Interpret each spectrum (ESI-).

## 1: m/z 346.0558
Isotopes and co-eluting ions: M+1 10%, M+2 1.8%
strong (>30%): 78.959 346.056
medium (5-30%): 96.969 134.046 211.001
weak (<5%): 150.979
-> Neutral formula C10H14N5O7P ([M-H]-); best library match adenosine 5'-monophosphate, SMILES Nc1ncnc2c1ncn2C1OC(COP(=O)(O)O)C(O)C1O. Could also be 3'-AMP (Nc1ncnc2c1ncn2C1OC(CO)C(OP(=O)(O)O)C1O). tR 505 s. Collision energy 30.
Annotated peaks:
- 346.056 C10H13N5O7P- (precursor)
- 150.979 C3H4O5P- (C7H9N5O2 lost)
- 96.969 H2O4P-
- 78.959 O3P-

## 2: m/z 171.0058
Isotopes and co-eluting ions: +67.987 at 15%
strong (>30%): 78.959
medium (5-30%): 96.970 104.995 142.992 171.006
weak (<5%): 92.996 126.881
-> Likely formula C3H9O6P ([M-H]-, ion C3H8O6P-). tR 488 s. Collision energy 30.
Annotated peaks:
- 171.006 C3H8O6P- (precursor)
- 96.970 H2O4P- (C3H6O2 lost)
- 78.959 O3P- (C3H8O3 lost)
Possible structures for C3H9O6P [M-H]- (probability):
- Glycerol 3-phosphate, O=P(O)(O)OCC(O)CO, p=0.32
- Glycerol 2-phosphate, O=P(O)(O)OC(CO)CO, p=0.13
- 1,1-dihydroxypropan-2-yl dihydrogen phosphate, CC(OP(=O)(O)O)C(O)O, p=0.03
- other, p=0.52

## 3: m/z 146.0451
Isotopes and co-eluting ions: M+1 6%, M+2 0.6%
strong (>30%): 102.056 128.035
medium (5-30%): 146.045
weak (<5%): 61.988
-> Composition C5H8NO4-; not identified further. Class: Carboxylic acids and derivatives. tR 481 s. Collision energy 30.
Annotated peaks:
- 146.045 C5H8NO4- (precursor)
- 128.035 C5H6NO3- (H2O lost)
- 102.056 C4H8NO2- (CO2 lost)

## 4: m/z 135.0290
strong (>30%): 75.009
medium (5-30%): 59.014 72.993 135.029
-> Composition C4H7O5-; not identified further. Class: Organooxygen compounds. tR 480 s. Collision energy 30.
Annotated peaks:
- 135.029 C4H7O5- (precursor)
- 75.009 C2H3O3- (C2H4O2 lost)
- 72.993 C2HO3- (C2H6O2 lost)
- 59.014 C2H3O2- (C2H4O3 lost)

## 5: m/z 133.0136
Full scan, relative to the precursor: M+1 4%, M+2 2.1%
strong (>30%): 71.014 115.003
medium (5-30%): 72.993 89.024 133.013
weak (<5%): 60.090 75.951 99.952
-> Composition C4H5O5-; not identified further. tR 490 s. Collision energy 30.
Annotated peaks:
- 133.013 C4H5O5- (precursor)
- 115.003 C4H3O4- (H2O lost)
- 89.024 C3H5O3- (CO2 lost)
- 72.993 C2HO3- (C2H4O2 lost)
- 71.014 C3H3O2- (CH2O3 lost)

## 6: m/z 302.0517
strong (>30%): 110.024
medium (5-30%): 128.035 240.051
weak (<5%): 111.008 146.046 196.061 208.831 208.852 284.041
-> Likely formula C11H13NO9 ([M-H]-, ion C11H12NO9-). Class: Carboxylic acids and derivatives. tR 498 s. Collision energy 30.
Annotated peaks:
- 240.051 C10H10NO6- (CH2O3 lost)
- 196.061 C9H10NO4- (C2H2O5 lost)
- 128.035 C5H6NO3- (C6H6O6 lost)
- 110.024 C5H4NO2- (C6H8O7 lost)
Possible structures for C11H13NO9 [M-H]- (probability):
- O=C(O)CCC(C(=O)O)N1C(=O)CC(O)(CC(=O)O)C1=O, p=0.12
- O=C(O)C=C(CC(=O)NC(CCC(=O)O)C(=O)O)C(=O)O (in silico), p=0.11
- other, p=0.77

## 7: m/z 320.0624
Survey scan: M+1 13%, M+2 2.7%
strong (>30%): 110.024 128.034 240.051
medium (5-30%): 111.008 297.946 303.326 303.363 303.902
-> Likely formula C11H15NO10 ([M-H]-, ion C11H14NO10-). Class: Carboxylic acids and derivatives. tR 505 s. Collision energy 30.
Annotated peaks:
- 240.051 C10H10NO6- (CH4O4 lost)
- 128.034 C5H6NO3- (C6H8O7 lost)
- 111.008 C5H3O3-
- 110.024 C5H4NO2-
Possible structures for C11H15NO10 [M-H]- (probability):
- O=C(O)CCC(NC(=O)CC(O)(CC(=O)O)C(=O)O)C(=O)O, p=0.47
- O=C(O)CCC(NC(=O)C(O)(CC(=O)O)CC(=O)O)C(=O)O, p=0.30
- other, p=0.23

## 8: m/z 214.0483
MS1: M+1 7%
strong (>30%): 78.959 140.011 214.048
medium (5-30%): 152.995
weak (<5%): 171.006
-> Composition C5H13NO6P-; not identified further. Class: Glycerophospholipids. tR 497 s. Collision energy 30.
Annotated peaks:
- 214.048 C5H13NO6P- (precursor)
- 152.995 C3H6O5P- (C2H7NO lost)
- 140.011 C2H7NO4P- (C3H6O2 lost)
- 78.959 O3P- (C5H13NO3 lost)

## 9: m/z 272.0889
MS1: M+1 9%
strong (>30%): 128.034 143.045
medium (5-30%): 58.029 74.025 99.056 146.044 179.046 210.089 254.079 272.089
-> Composition C10H14N3O6-; not identified further. Class: Carboxylic acids and derivatives. tR 493 s. Collision energy 30.
Annotated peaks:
- 272.089 C10H14N3O6- (precursor)
- 254.079 C10H12N3O5- (H2O lost)
- 210.089 C9H12N3O3- (CH2O3 lost)
- 179.046 C8H7N2O3- (C2H7NO3 lost)
- 146.044 C5H8NO4- (C5H6N2O2 lost)
- 143.045 C5H7N2O3- (C5H7NO3 lost)
- 128.034 C5H6NO3- (C5H8N2O3 lost)
- 99.056 C4H7N2O- (C6H7NO5 lost)
- 74.025 C2H4NO2- (C8H10N2O4 lost)
- 58.029 C2H4NO-

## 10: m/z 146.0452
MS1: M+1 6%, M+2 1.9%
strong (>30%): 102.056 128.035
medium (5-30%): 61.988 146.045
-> Composition C5H8NO4-; not identified further. Class: Carboxylic acids and derivatives. tR 485 s. Collision energy 30.
Annotated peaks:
- 146.045 C5H8NO4- (precursor)
- 128.035 C5H6NO3- (H2O lost)
- 102.056 C4H8NO2- (CO2 lost)

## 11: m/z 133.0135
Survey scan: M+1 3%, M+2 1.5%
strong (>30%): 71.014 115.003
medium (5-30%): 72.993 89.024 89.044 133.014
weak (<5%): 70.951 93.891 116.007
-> Composition C4H5O5-; not identified further. Class: Hydroxy acids and derivatives. tR 508 s. Collision energy 30.
Annotated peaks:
- 133.014 C4H5O5- (precursor)
- 115.003 C4H3O4- (H2O lost)
- 89.024 C3H5O3- (CO2 lost)
- 72.993 C2HO3- (C2H4O2 lost)
- 71.014 C3H3O2- (CH2O3 lost)

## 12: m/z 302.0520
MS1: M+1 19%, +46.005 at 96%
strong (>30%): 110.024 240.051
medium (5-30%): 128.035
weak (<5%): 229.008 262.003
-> Likely formula C11H13NO9 ([M-H]-, ion C11H12NO9-). Class: Carboxylic acids and derivatives. tR 503 s. Collision energy 30.
Annotated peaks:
- 240.051 C10H10NO6- (CH2O3 lost)
- 128.035 C5H6NO3- (C6H6O6 lost)
- 110.024 C5H4NO2- (C6H8O7 lost)
Possible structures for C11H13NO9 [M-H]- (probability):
- O=C(O)CCC(C(=O)O)N1C(=O)CC(O)(CC(=O)O)C1=O, p=0.12
- O=C(O)C=C(CC(=O)NC(CCC(=O)O)C(=O)O)C(=O)O (in silico), p=0.11
- other, p=0.77

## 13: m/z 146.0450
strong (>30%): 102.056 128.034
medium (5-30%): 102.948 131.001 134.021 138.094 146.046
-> Composition C5H8NO4-; not identified further. Class: Carboxylic acids and derivatives. tR 504 s. Collision energy 30.
Annotated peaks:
- 146.046 C5H8NO4- (precursor)
- 128.034 C5H6NO3- (H2O lost)
- 102.056 C4H8NO2- (CO2 lost)

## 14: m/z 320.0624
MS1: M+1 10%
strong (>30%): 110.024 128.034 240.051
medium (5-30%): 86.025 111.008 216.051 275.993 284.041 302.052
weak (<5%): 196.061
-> Likely formula C11H15NO10 ([M-H]-, ion C11H14NO10-). tR 500 s. Collision energy 30.
Annotated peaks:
- 302.052 C11H12NO9- (H2O lost)
- 284.041 C11H10NO8- (2 H2O lost)
- 240.051 C10H10NO6- (CH4O4 lost)
- 216.051 C8H10NO6- (C3H4O4 lost)
- 196.061 C9H10NO4- (C2H4O6 lost)
- 128.034 C5H6NO3- (C6H8O7 lost)
- 111.008 C5H3O3-
- 110.024 C5H4NO2-
- 86.025 C3H4NO2-
Possible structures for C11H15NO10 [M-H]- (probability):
- O=C(O)CCC(NC(=O)CC(O)(CC(=O)O)C(=O)O)C(=O)O, p=0.47
- O=C(O)CCC(NC(=O)C(O)(CC(=O)O)CC(=O)O)C(=O)O, p=0.30
- other, p=0.23

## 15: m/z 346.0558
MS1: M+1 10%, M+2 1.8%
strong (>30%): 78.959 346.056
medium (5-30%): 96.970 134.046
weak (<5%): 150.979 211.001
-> Level 2: adenosine 5'-monophosphate | C10H14N5O7P | [M-H]- | c12ncnc(N)c1ncn2C1OC(COP(=O)(O)O)C(O)C1O Ambiguous: 3'-AMP (Nc1ncnc2c1ncn2C1OC(CO)C(OP(=O)(O)O)C1O) fits too. tR 510 s. Collision energy 30.
Annotated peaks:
- 346.056 C10H13N5O7P- (precursor)
- 150.979 C3H4O5P- (C7H9N5O2 lost)
- 96.970 H2O4P-
- 78.959 O3P-

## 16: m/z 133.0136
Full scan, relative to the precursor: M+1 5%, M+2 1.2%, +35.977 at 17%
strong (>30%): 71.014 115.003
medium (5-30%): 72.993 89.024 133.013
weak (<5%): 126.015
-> Composition C4H5O5-; not identified further. tR 477 s. Collision energy 30.
Annotated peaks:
- 133.013 C4H5O5- (precursor)
- 115.003 C4H3O4- (H2O lost)
- 89.024 C3H5O3- (CO2 lost)
- 72.993 C2HO3- (C2H4O2 lost)
- 71.014 C3H3O2- (CH2O3 lost)

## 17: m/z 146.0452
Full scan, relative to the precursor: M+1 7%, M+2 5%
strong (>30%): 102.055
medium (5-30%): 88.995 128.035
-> Composition C5H8NO4-; not identified further. tR 508 s. Collision energy 30.
Annotated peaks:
- 128.035 C5H6NO3- (H2O lost)
- 102.055 C4H8NO2- (CO2 lost)

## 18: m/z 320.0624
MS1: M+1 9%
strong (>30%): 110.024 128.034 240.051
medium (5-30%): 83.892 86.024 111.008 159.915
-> Likely formula C11H15NO10 ([M-H]-, ion C11H14NO10-). tR 491 s. Collision energy 30.
Annotated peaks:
- 240.051 C10H10NO6- (CH4O4 lost)
- 128.034 C5H6NO3- (C6H8O7 lost)
- 111.008 C5H3O3-
- 110.024 C5H4NO2-
- 86.024 C3H4NO2-
Possible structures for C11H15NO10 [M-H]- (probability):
- O=C(O)CCC(NC(=O)CC(O)(CC(=O)O)C(=O)O)C(=O)O, p=0.47
- O=C(O)CCC(NC(=O)C(O)(CC(=O)O)CC(=O)O)C(=O)O, p=0.30
- other, p=0.23

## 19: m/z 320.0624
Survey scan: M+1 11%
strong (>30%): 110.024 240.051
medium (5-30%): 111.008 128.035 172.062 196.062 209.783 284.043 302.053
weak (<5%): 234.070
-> Likely formula C11H15NO10 ([M-H]-, ion C11H14NO10-). Class: Carboxylic acids and derivatives. tR 495 s. Collision energy 30.
Annotated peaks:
- 302.053 C11H12NO9- (H2O lost)
- 284.043 C11H10NO8- (2 H2O lost)
- 240.051 C10H10NO6- (CH4O4 lost)
- 196.062 C9H10NO4- (C2H4O6 lost)
- 172.062 C7H10NO4- (C4H4O6 lost)
- 128.035 C5H6NO3- (C6H8O7 lost)
- 111.008 C5H3O3-
- 110.024 C5H4NO2-
Possible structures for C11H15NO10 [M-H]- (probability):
- O=C(O)CCC(NC(=O)CC(O)(CC(=O)O)C(=O)O)C(=O)O, p=0.47
- O=C(O)CCC(NC(=O)C(O)(CC(=O)O)CC(=O)O)C(=O)O, p=0.30
- other, p=0.23

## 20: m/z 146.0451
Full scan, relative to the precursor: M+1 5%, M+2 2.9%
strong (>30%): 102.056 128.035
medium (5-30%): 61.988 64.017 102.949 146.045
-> Composition C5H8NO4-; not identified further. tR 489 s. Collision energy 30.
Annotated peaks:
- 146.045 C5H8NO4- (precursor)
- 128.035 C5H6NO3- (H2O lost)
- 102.056 C4H8NO2- (CO2 lost)

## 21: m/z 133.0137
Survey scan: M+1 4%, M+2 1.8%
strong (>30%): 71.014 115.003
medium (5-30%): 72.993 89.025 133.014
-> Composition C4H5O5-; not identified further. tR 512 s. Collision energy 30.
Annotated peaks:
- 133.014 C4H5O5- (precursor)
- 115.003 C4H3O4- (H2O lost)
- 89.025 C3H5O3- (CO2 lost)
- 72.993 C2HO3- (C2H4O2 lost)
- 71.014 C3H3O2- (CH2O3 lost)

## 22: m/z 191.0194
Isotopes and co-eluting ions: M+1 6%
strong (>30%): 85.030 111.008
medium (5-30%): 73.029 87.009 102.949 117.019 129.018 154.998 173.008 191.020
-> C6H8O7, seen as [M-H]-. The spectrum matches Citric acid, O=C(O)CC(O)(CC(=O)O)C(=O)O (MSI level 2). Ambiguous: Isocitric acid (O=C(O)CC(C(=O)O)C(O)C(=O)O) fits too. Compound class: Organic acids and derivatives / Carboxylic acids and derivatives. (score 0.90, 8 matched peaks). tR 496 s. Collision energy 30.
Annotated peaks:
- 191.020 C6H7O7- (precursor)
- 173.008 C6H5O6- (H2O lost)
- 129.018 C5H5O4- (CH2O3 lost)
- 111.008 C5H3O3- (CH4O4 lost)
- 87.009 C3H3O3- (C3H4O4 lost)
- 85.030 C4H5O2- (C2H2O5 lost)

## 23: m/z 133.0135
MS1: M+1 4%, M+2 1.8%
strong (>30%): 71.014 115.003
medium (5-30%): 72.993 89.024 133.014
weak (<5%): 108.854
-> Composition C4H5O5-; not identified further. tR 494 s. Collision energy 30.
Annotated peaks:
- 133.014 C4H5O5- (precursor)
- 115.003 C4H3O4- (H2O lost)
- 89.024 C3H5O3- (CO2 lost)
- 72.993 C2HO3- (C2H4O2 lost)
- 71.014 C3H3O2- (CH2O3 lost)

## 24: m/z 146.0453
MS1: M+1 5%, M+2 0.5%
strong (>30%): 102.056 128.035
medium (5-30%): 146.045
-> Composition C5H8NO4-; not identified further. tR 477 s. Collision energy 30.
Annotated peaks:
- 146.045 C5H8NO4- (precursor)
- 128.035 C5H6NO3- (H2O lost)
- 102.056 C4H8NO2- (CO2 lost)

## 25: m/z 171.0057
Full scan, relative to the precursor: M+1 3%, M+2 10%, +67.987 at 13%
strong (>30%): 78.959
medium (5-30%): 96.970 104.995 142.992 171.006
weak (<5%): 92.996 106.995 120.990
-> Likely formula C3H9O6P ([M-H]-, ion C3H8O6P-). tR 510 s. Collision energy 30.
Annotated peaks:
- 171.006 C3H8O6P- (precursor)
- 96.970 H2O4P- (C3H6O2 lost)
- 78.959 O3P- (C3H8O3 lost)
Possible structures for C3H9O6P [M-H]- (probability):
- Glycerol 3-phosphate, O=P(O)(O)OCC(O)CO, p=0.48
- Glycerol 2-phosphate, O=P(O)(O)OC(CO)CO, p=0.16
- 1,1-dihydroxypropan-2-yl dihydrogen phosphate, CC(OP(=O)(O)O)C(O)O, p=0.04
- other, p=0.32

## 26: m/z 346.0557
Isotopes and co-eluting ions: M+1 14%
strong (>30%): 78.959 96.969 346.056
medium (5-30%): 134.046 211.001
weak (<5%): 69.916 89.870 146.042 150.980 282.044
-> [M-H]- of adenosine 5'-monophosphate (C10H14N5O7P); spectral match. c12ncn(C3OC(COP(=O)(O)O)C(O)C3O)c1ncnc2N Ambiguous: 3'-AMP (Nc1ncnc2c1ncn2C1OC(CO)C(OP(=O)(O)O)C1O) fits too. Belongs to Purine nucleotides. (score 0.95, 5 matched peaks). tR 496 s. Collision energy 30.
Annotated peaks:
- 346.056 C10H13N5O7P- (precursor)
- 96.969 H2O4P-
- 78.959 O3P-

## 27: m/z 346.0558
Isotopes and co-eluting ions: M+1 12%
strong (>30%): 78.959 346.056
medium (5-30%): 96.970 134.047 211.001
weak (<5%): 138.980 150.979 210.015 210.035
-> adenosine 5'-monophosphate, C10H14N5O7P, [M-H]-, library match (level 2). SMILES c12ncn(C3OC(COP(=O)(O)O)C(O)C3O)c1ncnc2N Could also be 3'-AMP (Nc1ncnc2c1ncn2C1OC(CO)C(OP(=O)(O)O)C1O). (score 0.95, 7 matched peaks). tR 514 s. Collision energy 30.
Annotated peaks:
- 346.056 C10H13N5O7P- (precursor)
- 150.979 C3H4O5P- (C7H9N5O2 lost)
- 96.970 H2O4P-
- 78.959 O3P-

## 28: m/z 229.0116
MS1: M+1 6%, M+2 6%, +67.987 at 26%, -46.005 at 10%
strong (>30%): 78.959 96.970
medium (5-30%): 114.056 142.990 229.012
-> Composition C5H10O8P-; not identified further. tR 506 s. Collision energy 30.
Annotated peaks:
- 229.012 C5H10O8P- (precursor)
- 96.970 H2O4P- (C5H8O4 lost)
- 78.959 O3P- (C5H10O5 lost)

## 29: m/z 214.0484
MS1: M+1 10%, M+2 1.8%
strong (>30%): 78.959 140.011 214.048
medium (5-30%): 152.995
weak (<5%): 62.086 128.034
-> Composition C5H13NO6P-; not identified further. tR 489 s. Collision energy 30.
Annotated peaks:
- 214.048 C5H13NO6P- (precursor)
- 152.995 C3H6O5P- (C2H7NO lost)
- 140.011 C2H7NO4P- (C3H6O2 lost)
- 78.959 O3P- (C5H13NO3 lost)

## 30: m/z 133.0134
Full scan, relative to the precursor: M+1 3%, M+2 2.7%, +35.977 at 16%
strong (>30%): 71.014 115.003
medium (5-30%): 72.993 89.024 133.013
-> Composition C4H5O5-; not identified further. tR 485 s. Collision energy 30.
Annotated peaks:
- 133.013 C4H5O5- (precursor)
- 115.003 C4H3O4- (H2O lost)
- 89.024 C3H5O3- (CO2 lost)
- 72.993 C2HO3- (C2H4O2 lost)
- 71.014 C3H3O2- (CH2O3 lost)

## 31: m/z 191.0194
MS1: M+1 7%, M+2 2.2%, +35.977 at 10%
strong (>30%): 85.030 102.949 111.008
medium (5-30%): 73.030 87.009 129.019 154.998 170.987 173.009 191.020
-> Citric acid, C6H8O7, [M-H]-, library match (level 2). SMILES OC(CC(=O)O)(CC(=O)O)C(=O)O. (Carboxylic acids and derivatives). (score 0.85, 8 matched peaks). tR 505 s. Collision energy 30.
Annotated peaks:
- 191.020 C6H7O7- (precursor)
- 173.009 C6H5O6- (H2O lost)
- 129.019 C5H5O4- (CH2O3 lost)
- 111.008 C5H3O3- (CH4O4 lost)
- 87.009 C3H3O3- (C3H4O4 lost)
- 85.030 C4H5O2- (C2H2O5 lost)

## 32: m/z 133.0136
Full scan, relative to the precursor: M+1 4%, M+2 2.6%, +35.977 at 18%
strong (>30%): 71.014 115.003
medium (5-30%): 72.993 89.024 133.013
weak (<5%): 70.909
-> Composition C4H5O5-; not identified further. tR 481 s. Collision energy 30.
Annotated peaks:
- 133.013 C4H5O5- (precursor)
- 115.003 C4H3O4- (H2O lost)
- 89.024 C3H5O3- (CO2 lost)
- 72.993 C2HO3- (C2H4O2 lost)
- 71.014 C3H3O2- (CH2O3 lost)

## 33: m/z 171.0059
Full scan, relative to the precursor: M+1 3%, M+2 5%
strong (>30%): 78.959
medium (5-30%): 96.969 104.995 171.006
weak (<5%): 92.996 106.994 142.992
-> Likely formula C3H9O6P ([M-H]-, ion C3H8O6P-). tR 506 s. Collision energy 30.
Annotated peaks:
- 171.006 C3H8O6P- (precursor)
- 96.969 H2O4P- (C3H6O2 lost)
- 78.959 O3P- (C3H8O3 lost)
Possible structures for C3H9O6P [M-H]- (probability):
- Glycerol 3-phosphate, O=P(O)(O)OCC(O)CO, p=0.46
- Glycerol 2-phosphate, O=P(O)(O)OC(CO)CO, p=0.12
- 1,1-dihydroxypropan-2-yl dihydrogen phosphate, CC(OP(=O)(O)O)C(O)O, p=0.05
- other, p=0.37

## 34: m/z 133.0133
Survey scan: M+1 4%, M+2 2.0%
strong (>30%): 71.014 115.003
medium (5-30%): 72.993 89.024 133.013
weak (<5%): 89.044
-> Composition C4H5O5-; not identified further. tR 504 s. Collision energy 30.
Annotated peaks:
- 133.013 C4H5O5- (precursor)
- 115.003 C4H3O4- (H2O lost)
- 89.024 C3H5O3- (CO2 lost)
- 72.993 C2HO3- (C2H4O2 lost)
- 71.014 C3H3O2- (CH2O3 lost)

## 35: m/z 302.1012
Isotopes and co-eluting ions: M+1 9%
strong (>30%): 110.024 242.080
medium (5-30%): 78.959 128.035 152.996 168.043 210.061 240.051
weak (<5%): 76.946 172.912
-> Composition C9H21NO8P-; not identified further. tR 483 s. Collision energy 30.
Annotated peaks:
- 242.080 C7H17NO6P- (C2H4O2 lost)
- 168.043 C4H11NO4P- (C5H10O4 lost)
- 152.996 C3H6O5P- (C6H15NO3 lost)
- 128.035 C5H6NO3- (C4H15O5P lost)
- 110.024 C5H4NO2- (C4H17O6P lost)
- 78.959 O3P-
Possible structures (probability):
- Glycero-3-phosphocholine, C[N+](C)(C)CCOP(=O)([O-])OCC(O)CO as [M+HCOO]-, p=0.28
- CN(C)CCOP(=O)(O)OCC(O)CO as [M+CH3COO]-, p=0.09
- beta-glycerylphosphocholine, C[N+](C)(C)CCOP(=O)([O-])OC(CO)CO as [M+HCOO]-, p=0.05
- other, p=0.58

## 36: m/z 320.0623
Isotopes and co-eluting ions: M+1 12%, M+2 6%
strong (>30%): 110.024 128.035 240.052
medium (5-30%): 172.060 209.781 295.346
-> Likely formula C11H15NO10 ([M-H]-, ion C11H14NO10-). Class: Carboxylic acids and derivatives. tR 478 s. Collision energy 30.
Annotated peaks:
- 240.052 C10H10NO6- (CH4O4 lost)
- 172.060 C7H10NO4- (C4H4O6 lost)
- 128.035 C5H6NO3- (C6H8O7 lost)
- 110.024 C5H4NO2-
Possible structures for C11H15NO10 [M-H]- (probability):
- O=C(O)CCC(NC(=O)CC(O)(CC(=O)O)C(=O)O)C(=O)O, p=0.47
- O=C(O)CCC(NC(=O)C(O)(CC(=O)O)CC(=O)O)C(=O)O, p=0.30
- other, p=0.23

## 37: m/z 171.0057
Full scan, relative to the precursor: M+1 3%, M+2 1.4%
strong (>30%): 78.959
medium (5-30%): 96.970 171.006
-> Likely formula C3H9O6P ([M-H]-, ion C3H8O6P-). tR 497 s. Collision energy 30.
Annotated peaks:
- 171.006 C3H8O6P- (precursor)
- 96.970 H2O4P- (C3H6O2 lost)
- 78.959 O3P- (C3H8O3 lost)
Possible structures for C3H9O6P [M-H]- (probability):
- Glycerol 3-phosphate, O=P(O)(O)OCC(O)CO, p=0.48
- Glycerol 2-phosphate, O=P(O)(O)OC(CO)CO, p=0.23
- other, p=0.29

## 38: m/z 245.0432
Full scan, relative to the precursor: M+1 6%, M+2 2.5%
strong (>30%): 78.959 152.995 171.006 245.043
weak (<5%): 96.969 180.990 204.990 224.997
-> Composition C6H14O8P-; not identified further. tR 477 s. Collision energy 30.
Annotated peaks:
- 245.043 C6H14O8P- (precursor)
- 171.006 C3H8O6P- (C3H6O2 lost)
- 152.995 C3H6O5P- (C3H8O3 lost)
- 78.959 O3P- (C6H14O5 lost)

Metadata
Acquired on: Thermo Q Exactive HF hybrid Orbitrap
Study design: HEK293T cells transfected with GFP or SCCPDH-Myc were treated with DMSO or the CF corrector VX-445 to probe the off-target SCCPDH. Untargeted metabolomics tests whether SCCPDH overexpression alters amino acid metabolism and whether VX-445 gives opposite changes.
Run type: pooled QC
Run details: material: HEK cells; chromatography: HILIC; XBridge BEH Amide (100 x 2.1mm,2.5um)
Study: Photoaffinity ligand of Cystic Fibrosis corrector VX-445 identifies SCCPDH as an off-target
Accession: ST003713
